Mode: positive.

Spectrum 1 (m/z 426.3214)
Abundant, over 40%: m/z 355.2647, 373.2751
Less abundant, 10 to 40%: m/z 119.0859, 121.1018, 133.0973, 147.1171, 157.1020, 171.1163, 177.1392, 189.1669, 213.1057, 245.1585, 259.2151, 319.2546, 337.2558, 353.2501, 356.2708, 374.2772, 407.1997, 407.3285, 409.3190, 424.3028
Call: The ion is C24H44NO5+. Class: Steroids and steroid derivatives. Estimated probability 0.99. RT 341 s.
Peak assignments: m/z 119.0859 C9H11+ | m/z 121.1018 C9H13+ | m/z 147.1171 C11H15+ | m/z 157.1020 C12H13+ | m/z 171.1163 C13H15+ | m/z 355.2647 C24H35O2+ (H9NO3 lost) | m/z 373.2751 C24H37O3+ (2 H2O + NH3 lost) | m/z 409.3190 C24H43NO4+•

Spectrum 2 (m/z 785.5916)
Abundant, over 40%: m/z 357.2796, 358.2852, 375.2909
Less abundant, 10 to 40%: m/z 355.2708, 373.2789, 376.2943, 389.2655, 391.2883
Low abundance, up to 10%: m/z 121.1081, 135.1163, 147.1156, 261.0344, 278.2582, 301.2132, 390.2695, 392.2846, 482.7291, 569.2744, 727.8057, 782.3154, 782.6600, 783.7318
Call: The ion is C48H81O8+. Estimated probability 0.96. RT 358 s.
Peak assignments: m/z 135.1163 C10H15+ | m/z 357.2796 C24H37O2+ | m/z 375.2909 C24H39O3+

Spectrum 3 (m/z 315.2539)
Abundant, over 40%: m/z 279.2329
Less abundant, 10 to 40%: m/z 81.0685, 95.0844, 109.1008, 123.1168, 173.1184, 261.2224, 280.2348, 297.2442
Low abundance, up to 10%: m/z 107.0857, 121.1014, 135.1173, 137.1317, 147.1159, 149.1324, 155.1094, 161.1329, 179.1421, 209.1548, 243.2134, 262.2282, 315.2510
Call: The ion is C18H35O4+. May be an in-source fragment. Estimated probability 1.00. RT 364 s.
Peak assignments: m/z 107.0857 C8H11+ | m/z 109.1008 C8H13+ | m/z 121.1014 C9H13+ | m/z 123.1168 C9H15+ | m/z 135.1173 C10H15+ | m/z 137.1317 C10H17+ | m/z 149.1324 C11H17+ | m/z 161.1329 C12H17+ | m/z 173.1184 C9H17O3+ | m/z 261.2224 C18H29O+ (3 H2O lost) | m/z 279.2329 C18H31O2+ (2 H2O lost) | m/z 297.2442 C18H33O3+ (H2O lost) | m/z 315.2510 C18H35O4+ precursor

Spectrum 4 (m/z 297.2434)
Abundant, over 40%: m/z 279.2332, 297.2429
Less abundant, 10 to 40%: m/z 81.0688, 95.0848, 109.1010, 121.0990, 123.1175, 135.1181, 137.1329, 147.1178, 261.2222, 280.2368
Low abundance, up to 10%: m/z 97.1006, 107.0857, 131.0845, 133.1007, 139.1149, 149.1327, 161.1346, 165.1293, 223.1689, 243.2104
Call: The ion is C18H33O3+. May be an in-source fragment. Estimated probability 1.00. May be an in-source fragment of scan 3. RT 366 s.
Peak assignments: m/z 95.0848 C7H11+ | m/z 97.1006 C7H13+ | m/z 107.0857 C8H11+ | m/z 109.1010 C8H13+ | m/z 123.1175 C9H15+ | m/z 133.1007 C10H13+ | m/z 137.1329 C10H17+ | m/z 147.1178 C11H15+ | m/z 149.1327 C11H17+ | m/z 223.1689 C14H23O2+ (C4H10O lost) | m/z 243.2104 C18H27+ (3 H2O lost) | m/z 261.2222 C18H29O+ (2 H2O lost) | m/z 279.2332 C18H31O2+ (H2O lost) | m/z 297.2429 C18H33O3+ precursor

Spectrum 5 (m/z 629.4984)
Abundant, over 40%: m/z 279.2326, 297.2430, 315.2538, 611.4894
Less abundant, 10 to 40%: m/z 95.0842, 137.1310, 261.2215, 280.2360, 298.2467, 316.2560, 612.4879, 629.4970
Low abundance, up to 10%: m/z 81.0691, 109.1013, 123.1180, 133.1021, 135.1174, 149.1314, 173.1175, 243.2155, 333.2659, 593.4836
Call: The ion is C36H69O8+. Estimated probability 0.93. RT 367 s.
Peak assignments: m/z 81.0691 C6H9+ | m/z 109.1013 C8H13+ | m/z 123.1180 C9H15+ | m/z 133.1021 C10H13+ | m/z 135.1174 C10H15+ | m/z 173.1175 C9H17O3+ | m/z 261.2215 C18H29O+ | m/z 279.2326 C18H31O2+ | m/z 297.2430 C18H33O3+ | m/z 315.2538 C18H35O4+ | m/z 333.2659 C18H37O5+ | m/z 611.4894 C36H67O7+ (H2O lost) | m/z 629.4970 C36H69O8+ precursor

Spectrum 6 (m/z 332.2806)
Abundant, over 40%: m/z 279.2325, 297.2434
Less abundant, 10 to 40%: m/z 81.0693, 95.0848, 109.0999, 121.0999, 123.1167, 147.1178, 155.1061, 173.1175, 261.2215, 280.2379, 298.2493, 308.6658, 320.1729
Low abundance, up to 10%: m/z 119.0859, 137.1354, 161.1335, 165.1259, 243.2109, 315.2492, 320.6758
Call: Ion C18H38NO4+, likely [M+NH4]+ of C18H34O4; structure open. Estimated probability 0.96. RT 368 s.
Peak assignments: m/z 81.0693 C6H9+ | m/z 95.0848 C7H11+ | m/z 119.0859 C9H11+ | m/z 123.1167 C9H15+ | m/z 147.1178 C11H15+ | m/z 155.1061 C9H15O2+ | m/z 161.1335 C12H17+ | m/z 173.1175 C9H17O3+ | m/z 243.2109 C18H27+ (H11NO4 lost) | m/z 261.2215 C18H29O+ (H9NO3 lost) | m/z 279.2325 C18H31O2+ (2 H2O + NH3 lost) | m/z 297.2434 C18H33O3+ (H2O + NH3 lost)

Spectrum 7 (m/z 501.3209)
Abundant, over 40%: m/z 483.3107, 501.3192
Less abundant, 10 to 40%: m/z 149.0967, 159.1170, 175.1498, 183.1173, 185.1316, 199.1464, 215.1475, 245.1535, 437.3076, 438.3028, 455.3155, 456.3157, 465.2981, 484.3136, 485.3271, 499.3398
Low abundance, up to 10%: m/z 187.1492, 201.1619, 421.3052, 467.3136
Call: The ion is C30H45O6+. Estimated probability 1.00. RT 369 s.
Peak assignments: m/z 149.0967 C10H13O+ | m/z 159.1170 C12H15+ | m/z 183.1173 C14H15+ | m/z 187.1492 C14H19+ | m/z 245.1535 C16H21O2+ | m/z 437.3076 C29H41O3+ (CH2O2 + H2O lost) | m/z 455.3155 C29H43O4+ (CH2O2 lost) | m/z 465.2981 C30H41O4+ (2 H2O lost) | m/z 483.3107 C30H43O5+ (H2O lost) | m/z 501.3192 C30H45O6+ precursor

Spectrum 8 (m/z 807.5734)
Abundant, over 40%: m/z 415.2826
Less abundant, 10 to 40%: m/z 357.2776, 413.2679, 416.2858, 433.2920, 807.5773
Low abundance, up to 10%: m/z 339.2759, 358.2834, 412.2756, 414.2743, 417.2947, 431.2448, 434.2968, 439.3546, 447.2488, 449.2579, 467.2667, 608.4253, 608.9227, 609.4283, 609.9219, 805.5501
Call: The ion is C48H80NaO8+. Class: Steroids and steroid derivatives. Estimated probability 1.00. RT 406 s.

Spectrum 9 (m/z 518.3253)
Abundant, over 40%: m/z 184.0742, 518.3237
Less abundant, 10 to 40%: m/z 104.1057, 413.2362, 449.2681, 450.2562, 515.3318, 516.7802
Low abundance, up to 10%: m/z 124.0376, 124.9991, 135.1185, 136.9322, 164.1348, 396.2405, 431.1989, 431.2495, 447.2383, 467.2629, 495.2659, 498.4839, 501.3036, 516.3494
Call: LPC 18:3, C26H48NO7P, [M+H]+; lysophosphatidylcholine by its class-specific fragments. RT 409 s.
Peak assignments: m/z 124.9991 C2H6O4P+ | m/z 184.0742 C5H15NO4P+ | m/z 447.2383 C21H38NO7P+• | m/z 449.2681 C22H42O7P+ (C4H7N lost) | m/z 450.2562 C25H39O5P+• | m/z 518.3237 C26H49NO7P+ precursor

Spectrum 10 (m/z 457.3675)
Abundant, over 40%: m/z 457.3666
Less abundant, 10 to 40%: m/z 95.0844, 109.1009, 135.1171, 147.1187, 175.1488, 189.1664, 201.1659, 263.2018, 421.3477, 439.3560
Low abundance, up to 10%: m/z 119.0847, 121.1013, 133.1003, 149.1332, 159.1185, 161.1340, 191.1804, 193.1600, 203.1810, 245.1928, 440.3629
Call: The ion is C30H49O3+. Estimated probability 1.00. RT 433 s.
Peak assignments: m/z 109.1009 C8H13+ | m/z 121.1013 C9H13+ | m/z 135.1171 C10H15+ | m/z 149.1332 C11H17+ | m/z 175.1488 C13H19+ | m/z 191.1804 C14H23+ | m/z 193.1600 C13H21O+ | m/z 263.2018 C17H27O2+ | m/z 421.3477 C30H45O+ (2 H2O lost) | m/z 439.3560 C30H47O2+ (H2O lost) | m/z 457.3666 C30H49O3+ precursor

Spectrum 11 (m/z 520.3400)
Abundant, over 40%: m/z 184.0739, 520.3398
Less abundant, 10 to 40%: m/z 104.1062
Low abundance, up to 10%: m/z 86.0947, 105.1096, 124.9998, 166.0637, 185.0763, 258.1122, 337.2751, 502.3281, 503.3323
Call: [M+H]+ of LPC 18:2, C26H50NO7P (rule-based lipid annotation). RT 434 s.
Peak assignments: m/z 104.1062 C5H14NO+ | m/z 124.9998 C2H6O4P+ | m/z 184.0739 C5H15NO4P+ | m/z 502.3281 C26H49NO6P+ (H2O lost) | m/z 520.3398 C26H51NO7P+ precursor

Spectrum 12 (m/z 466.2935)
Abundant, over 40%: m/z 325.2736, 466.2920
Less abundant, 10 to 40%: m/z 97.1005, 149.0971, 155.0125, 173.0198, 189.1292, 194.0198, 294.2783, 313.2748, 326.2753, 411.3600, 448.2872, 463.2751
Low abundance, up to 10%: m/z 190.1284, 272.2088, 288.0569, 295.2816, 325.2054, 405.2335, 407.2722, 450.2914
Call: [M+H]+ of LPE 17:1, C22H44NO7P (rule-based lipid annotation). RT 447 s.
Peak assignments: m/z 97.1005 C7H13+ | m/z 149.0971 C10H13O+ | m/z 294.2783 C19H36NO+ | m/z 313.2748 C19H37O3+ | m/z 325.2736 C20H37O3+ | m/z 466.2920 C22H45NO7P+ precursor

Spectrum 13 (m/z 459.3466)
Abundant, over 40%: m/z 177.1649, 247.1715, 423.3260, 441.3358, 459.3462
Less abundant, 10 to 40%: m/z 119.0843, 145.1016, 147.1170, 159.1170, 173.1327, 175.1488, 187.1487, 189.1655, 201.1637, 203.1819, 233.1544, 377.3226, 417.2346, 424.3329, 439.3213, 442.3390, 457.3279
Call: The ion is C29H47O4+. Class: Prenol lipids. Estimated probability 1.00. RT 461 s.
Peak assignments: m/z 145.1016 C11H13+ | m/z 147.1170 C11H15+ | m/z 159.1170 C12H15+ | m/z 173.1327 C13H17+ | m/z 175.1488 C13H19+ | m/z 177.1649 C13H21+ | m/z 187.1487 C14H19+ | m/z 201.1637 C15H21+ | m/z 233.1544 C15H21O2+ | m/z 377.3226 C28H41+ (CH6O4 lost) | m/z 423.3260 C29H43O2+ (2 H2O lost) | m/z 424.3329 C29H44O2+• | m/z 441.3358 C29H45O3+ (H2O lost) | m/z 459.3462 C29H47O4+ precursor

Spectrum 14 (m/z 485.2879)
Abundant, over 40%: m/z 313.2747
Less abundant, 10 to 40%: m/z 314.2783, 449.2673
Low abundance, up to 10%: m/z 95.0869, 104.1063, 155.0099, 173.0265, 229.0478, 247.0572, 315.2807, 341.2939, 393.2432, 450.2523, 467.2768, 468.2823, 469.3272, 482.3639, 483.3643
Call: [M+H]+ of LPG 16:0, C22H45O9P. Estimated probability 0.91. RT 468 s.
Peak assignments: m/z 155.0099 C3H8O5P+ | m/z 313.2747 C19H37O3+ | m/z 449.2673 C22H42O7P+ (2 H2O lost) | m/z 467.2768 C22H44O8P+ (H2O lost)

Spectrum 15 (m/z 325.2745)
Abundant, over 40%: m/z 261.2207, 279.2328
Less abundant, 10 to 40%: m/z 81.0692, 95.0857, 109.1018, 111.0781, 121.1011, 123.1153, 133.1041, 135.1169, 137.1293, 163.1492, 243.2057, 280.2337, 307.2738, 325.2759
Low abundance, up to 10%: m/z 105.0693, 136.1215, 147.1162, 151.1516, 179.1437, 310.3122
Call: The ion is C20H37O3+. Estimated probability 0.99. RT 471 s.
Peak assignments: m/z 81.0692 C6H9+ | m/z 95.0857 C7H11+ | m/z 105.0693 C8H9+ | m/z 109.1018 C8H13+ | m/z 121.1011 C9H13+ | m/z 135.1169 C10H15+ | m/z 147.1162 C11H15+ | m/z 163.1492 C12H19+ | m/z 179.1437 C12H19O+ | m/z 261.2207 C18H29O+ (C2H8O2 lost) | m/z 279.2328 C18H31O2+ (C2H6O lost) | m/z 325.2759 C20H37O3+ precursor

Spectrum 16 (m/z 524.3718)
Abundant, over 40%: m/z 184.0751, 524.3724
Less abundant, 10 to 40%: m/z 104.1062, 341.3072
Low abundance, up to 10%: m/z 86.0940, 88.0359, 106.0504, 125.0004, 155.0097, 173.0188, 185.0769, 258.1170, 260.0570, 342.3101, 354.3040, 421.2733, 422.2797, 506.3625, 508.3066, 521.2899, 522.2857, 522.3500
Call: [M+H]+ of LPC 18:0, C26H54NO7P (rule-based lipid annotation). RT 502 s.
Peak assignments: m/z 104.1062 C5H14NO+ | m/z 106.0504 C3H8NO3+ | m/z 125.0004 C2H6O4P+ | m/z 155.0097 C3H8O5P+ | m/z 184.0751 C12H10NO+ | m/z 341.3072 C21H41O3+ | m/z 421.2733 C21H42O6P+ | m/z 506.3625 C26H53NO6P+ (H2O lost) | m/z 524.3724 C26H55NO7P+ precursor

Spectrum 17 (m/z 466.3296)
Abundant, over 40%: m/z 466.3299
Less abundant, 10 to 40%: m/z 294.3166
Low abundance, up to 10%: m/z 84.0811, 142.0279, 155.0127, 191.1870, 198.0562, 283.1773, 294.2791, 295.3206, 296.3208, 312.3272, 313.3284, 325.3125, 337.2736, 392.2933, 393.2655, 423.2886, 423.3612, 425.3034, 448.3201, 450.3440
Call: Ion C23H49NO6P+, likely [M+H]+ of C23H48NO6P; structure open. Class: Glycerophospholipids. Estimated probability 0.95. RT 515 s.
Possible structures for C23H48NO6P [M+H]+ (probability): 0.09 CCCCCCCCC=CCCCCCCCCNCCOP(=O)(O)OCC(O)CO (in silico) | 0.91 none of these
Peak assignments: m/z 294.2791 C19H36NO+ | m/z 294.3166 C20H40N+ | m/z 312.3272 C20H42NO+ | m/z 392.2933 C20H43NO4P+ (C3H6O2 lost) | m/z 423.2886 C21H44O6P+ (C2H5N lost) | m/z 425.3034 C21H46O6P+ (C2H3N lost) | m/z 448.3201 C23H47NO5P+ (H2O lost) | m/z 466.3299 C23H49NO6P+ precursor

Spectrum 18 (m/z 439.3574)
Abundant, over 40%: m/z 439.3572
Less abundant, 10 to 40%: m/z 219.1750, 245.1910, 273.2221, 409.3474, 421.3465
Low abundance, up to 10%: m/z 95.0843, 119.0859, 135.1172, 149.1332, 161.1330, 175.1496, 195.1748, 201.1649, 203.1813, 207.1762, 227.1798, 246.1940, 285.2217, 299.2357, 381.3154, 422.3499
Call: The ion is C30H47O2+. Estimated probability 1.00. RT 527 s.
Peak assignments: m/z 119.0859 C9H11+ | m/z 135.1172 C10H15+ | m/z 149.1332 C11H17+ | m/z 161.1330 C12H17+ | m/z 195.1748 C13H23O+ | m/z 201.1649 C15H21+ | m/z 219.1750 C15H23O+ | m/z 227.1798 C17H23+ | m/z 245.1910 C17H25O+ | m/z 273.2221 C19H29O+ | m/z 285.2217 C20H29O+ | m/z 299.2357 C21H31O+ | m/z 381.3154 C27H41O+ (C3H6O lost) | m/z 409.3474 C29H45O+ (CH2O lost) | m/z 421.3465 C30H45O+ (H2O lost) | m/z 439.3572 C30H47O2+ precursor

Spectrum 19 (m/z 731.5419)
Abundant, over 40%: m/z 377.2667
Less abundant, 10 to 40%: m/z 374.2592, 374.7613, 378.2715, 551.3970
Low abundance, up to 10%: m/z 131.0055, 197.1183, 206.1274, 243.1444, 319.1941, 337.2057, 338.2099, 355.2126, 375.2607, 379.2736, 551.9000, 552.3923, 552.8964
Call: The ion is C42H76NaO8+. Estimated probability 0.99. RT 545 s.
Peak assignments: m/z 377.2667 C21H38NaO4+ | m/z 551.3970 C32H55O7+

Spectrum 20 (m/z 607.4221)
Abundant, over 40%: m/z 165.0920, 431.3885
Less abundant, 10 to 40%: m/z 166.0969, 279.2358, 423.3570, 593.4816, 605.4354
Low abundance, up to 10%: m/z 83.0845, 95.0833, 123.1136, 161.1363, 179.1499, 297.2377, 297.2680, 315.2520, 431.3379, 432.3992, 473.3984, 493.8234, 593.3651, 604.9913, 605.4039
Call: The ion is C35H59O8+. Estimated probability 0.97. RT 561 s.
Peak assignments: m/z 165.0920 C10H13O2+ | m/z 315.2520 C18H35O4+ | m/z 431.3379 C24H47O6+ | m/z 431.3885 C29H51O2+ | m/z 473.3984 C31H53O3+

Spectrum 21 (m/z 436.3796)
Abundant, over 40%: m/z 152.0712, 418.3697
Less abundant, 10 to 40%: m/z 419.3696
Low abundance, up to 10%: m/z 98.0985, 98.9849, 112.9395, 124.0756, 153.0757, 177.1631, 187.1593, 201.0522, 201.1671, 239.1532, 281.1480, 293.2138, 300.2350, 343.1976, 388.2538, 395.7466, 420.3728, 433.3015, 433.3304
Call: The ion is C27H50NO3+. Estimated probability 0.91. RT 582 s.
Peak assignments: m/z 124.0756 C7H10NO+ | m/z 152.0712 C8H10NO2+ | m/z 418.3697 C27H48NO2+ (H2O lost)

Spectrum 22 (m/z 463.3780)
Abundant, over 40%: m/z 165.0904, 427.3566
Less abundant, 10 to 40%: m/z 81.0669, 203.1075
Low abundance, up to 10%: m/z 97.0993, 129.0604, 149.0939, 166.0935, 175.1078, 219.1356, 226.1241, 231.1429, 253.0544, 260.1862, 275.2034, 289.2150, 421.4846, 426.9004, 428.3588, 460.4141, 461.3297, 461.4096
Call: The ion is C29H51O4+. Estimated probability 0.93. RT 606 s.
Peak assignments: m/z 165.0904 C10H13O2+ | m/z 203.1075 C13H15O2+ | m/z 289.2150 C19H29O2+ | m/z 427.3566 C29H47O2+ (2 H2O lost)

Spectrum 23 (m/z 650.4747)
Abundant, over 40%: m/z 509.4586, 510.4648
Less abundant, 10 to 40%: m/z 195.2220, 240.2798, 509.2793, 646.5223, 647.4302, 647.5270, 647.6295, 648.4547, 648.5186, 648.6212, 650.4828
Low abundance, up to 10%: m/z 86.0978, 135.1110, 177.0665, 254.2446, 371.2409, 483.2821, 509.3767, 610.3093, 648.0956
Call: Lipid: PE 29:0 (C34H68NO8P, [M+H]+). Only the total of carbons and double bonds is known. RT 741 s.
Peak assignments: m/z 509.4586 C32H61O4+ | m/z 650.4828 C34H69NO8P+ precursor

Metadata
Organism or sample type: Mus musculus
Mass spectrometer: maXis
Time: 6 months
Health: NASH, CD8KO
Method: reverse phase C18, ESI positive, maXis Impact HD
Extract: ethanol-water (9:1)
Material: feces
Treatment: normal chow diet
Strain: C57Bl/6
Antibiotics: none
Genotype: Cd8a knockout
Data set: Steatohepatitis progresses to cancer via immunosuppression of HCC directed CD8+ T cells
